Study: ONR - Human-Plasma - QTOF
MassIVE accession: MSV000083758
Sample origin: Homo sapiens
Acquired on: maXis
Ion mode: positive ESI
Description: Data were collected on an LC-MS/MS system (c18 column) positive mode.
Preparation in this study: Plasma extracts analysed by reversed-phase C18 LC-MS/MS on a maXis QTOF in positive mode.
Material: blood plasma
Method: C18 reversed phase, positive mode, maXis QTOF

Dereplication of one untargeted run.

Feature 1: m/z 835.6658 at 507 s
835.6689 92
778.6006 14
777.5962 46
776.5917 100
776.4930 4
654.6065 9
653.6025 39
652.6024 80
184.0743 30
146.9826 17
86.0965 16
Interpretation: [M+Na]+ of SM 42:2;O2, C47H93N2O6P.
Assigned peaks: m/z 86.0965 C5H12N+; m/z 146.9826 C2H5NaO4P+; m/z 776.5917 C44H84NNaO6P+ (loss of C3H9N); m/z 835.6689 C47H93N2NaO6P+ precursor

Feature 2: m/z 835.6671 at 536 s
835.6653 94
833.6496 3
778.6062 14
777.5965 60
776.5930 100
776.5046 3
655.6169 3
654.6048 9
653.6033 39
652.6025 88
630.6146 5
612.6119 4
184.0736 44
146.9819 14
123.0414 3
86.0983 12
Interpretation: [M+Na]+ of SM 42:2;O2, C47H93N2O6P.
Assigned peaks: m/z 146.9819 C2H5NaO4P+; m/z 776.5930 C44H84NNaO6P+ (loss of C3H9N); m/z 835.6653 C47H93N2NaO6P+ precursor

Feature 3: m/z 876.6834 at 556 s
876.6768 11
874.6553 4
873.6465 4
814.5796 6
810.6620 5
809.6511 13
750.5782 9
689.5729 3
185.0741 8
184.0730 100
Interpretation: Lipid: PC O-44:6 (C52H94NO7P, [M+H]+).
Assigned peaks: m/z 184.0730 C5H15NO4P+; m/z 876.6768 C52H95NO7P+ precursor

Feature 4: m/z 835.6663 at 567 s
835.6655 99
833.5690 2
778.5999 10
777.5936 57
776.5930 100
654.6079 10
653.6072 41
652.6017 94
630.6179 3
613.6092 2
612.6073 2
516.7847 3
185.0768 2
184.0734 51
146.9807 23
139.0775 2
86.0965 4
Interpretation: [M+Na]+ of SM 42:2;O2, C47H93N2O6P.
Assigned peaks: m/z 86.0965 C5H12N+; m/z 776.5930 C44H84NNaO6P+ (loss of C3H9N); m/z 835.6655 C47H93N2NaO6P+ precursor

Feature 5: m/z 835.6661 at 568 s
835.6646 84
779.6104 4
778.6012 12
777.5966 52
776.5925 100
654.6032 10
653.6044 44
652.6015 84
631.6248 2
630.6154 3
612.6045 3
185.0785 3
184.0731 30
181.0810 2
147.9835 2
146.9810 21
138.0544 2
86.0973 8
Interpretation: [M+Na]+ of SM 42:2;O2, C47H93N2O6P.
Assigned peaks: m/z 86.0973 C5H12N+; m/z 652.6015 C42H79NNaO2+ (loss of C5H14NO4P); m/z 776.5925 C44H84NNaO6P+ (loss of C3H9N); m/z 835.6646 C47H93N2NaO6P+ precursor

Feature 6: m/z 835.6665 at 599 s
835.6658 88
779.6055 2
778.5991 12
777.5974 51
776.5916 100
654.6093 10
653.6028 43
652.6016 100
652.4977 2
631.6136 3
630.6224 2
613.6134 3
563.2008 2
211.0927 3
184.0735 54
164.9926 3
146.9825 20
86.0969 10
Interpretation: [M+Na]+ of SM 42:2;O2, C47H93N2O6P.
Assigned peaks: m/z 86.0969 C5H12N+; m/z 146.9825 C2H5NaO4P+; m/z 776.5916 C44H84NNaO6P+ (loss of C3H9N); m/z 835.6658 C47H93N2NaO6P+ precursor

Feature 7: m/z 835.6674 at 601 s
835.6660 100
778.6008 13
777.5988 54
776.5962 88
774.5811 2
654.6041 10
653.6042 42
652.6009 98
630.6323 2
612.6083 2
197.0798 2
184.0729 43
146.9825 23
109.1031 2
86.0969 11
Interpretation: [M+Na]+ of SM 42:2;O2, C47H93N2O6P.
Assigned peaks: m/z 86.0969 C5H12N+; m/z 146.9825 C2H5NaO4P+; m/z 652.6009 C42H79NNaO2+ (loss of C5H14NO4P); m/z 776.5962 C44H84NNaO6P+ (loss of C3H9N); m/z 835.6660 C47H93N2NaO6P+ precursor

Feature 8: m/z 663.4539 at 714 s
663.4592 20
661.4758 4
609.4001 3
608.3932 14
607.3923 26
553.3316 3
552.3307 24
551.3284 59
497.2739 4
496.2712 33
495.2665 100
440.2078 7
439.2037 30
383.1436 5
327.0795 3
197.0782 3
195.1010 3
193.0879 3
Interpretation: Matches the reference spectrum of Tris(2,4-di-tert-butylphenyl)phosphate. Formula C42H63O4P, ion [M+H]+, structure CC(C)(C)c1ccc(OP(=O)(Oc2ccc(C(C)(C)C)cc2C(C)(C)C)Oc2ccc(C(C)(C)C)cc2C(C)(C)C)c(C(C)(C)C)c1.
Assigned peaks: m/z 327.0795 C18H16O4P+; m/z 439.2037 C26H32O4P+; m/z 495.2665 C30H40O4P+ (loss of C12H24); m/z 551.3284 C34H48O4P+ (loss of C8H16); m/z 607.3923 C38H56O4P+ (loss of C4H8); m/z 663.4592 C42H64O4P+ precursor

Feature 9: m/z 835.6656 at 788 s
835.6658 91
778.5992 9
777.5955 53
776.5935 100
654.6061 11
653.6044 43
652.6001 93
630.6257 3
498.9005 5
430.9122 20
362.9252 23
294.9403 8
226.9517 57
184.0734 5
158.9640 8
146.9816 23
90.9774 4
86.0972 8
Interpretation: [M+Na]+ of SM 42:2;O2, C47H93N2O6P.
Assigned peaks: m/z 86.0972 C5H12N+; m/z 146.9816 C2H5NaO4P+; m/z 652.6001 C42H79NNaO2+ (loss of C5H14NO4P); m/z 776.5935 C44H84NNaO6P+ (loss of C3H9N); m/z 835.6658 C47H93N2NaO6P+ precursor

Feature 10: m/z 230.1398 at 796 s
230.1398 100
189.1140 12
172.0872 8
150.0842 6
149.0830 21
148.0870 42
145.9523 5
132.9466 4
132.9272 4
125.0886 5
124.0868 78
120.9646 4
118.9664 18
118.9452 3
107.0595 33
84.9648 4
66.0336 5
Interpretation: Ion formula C12H16N5+; adduct and structure open.
Assigned peaks: m/z 66.0336 C4H4N+ (loss of C8H12N4); m/z 124.0868 C6H10N3+ (loss of C6H6N2); m/z 148.0870 C8H10N3+ (loss of C4H6N2); m/z 149.0830 C7H9N4+ (loss of C5H7N); m/z 172.0872 C10H10N3+ (loss of C2H6N2); m/z 189.1140 C10H13N4+ (loss of C2H3N); m/z 230.1398 C12H16N5+ precursor
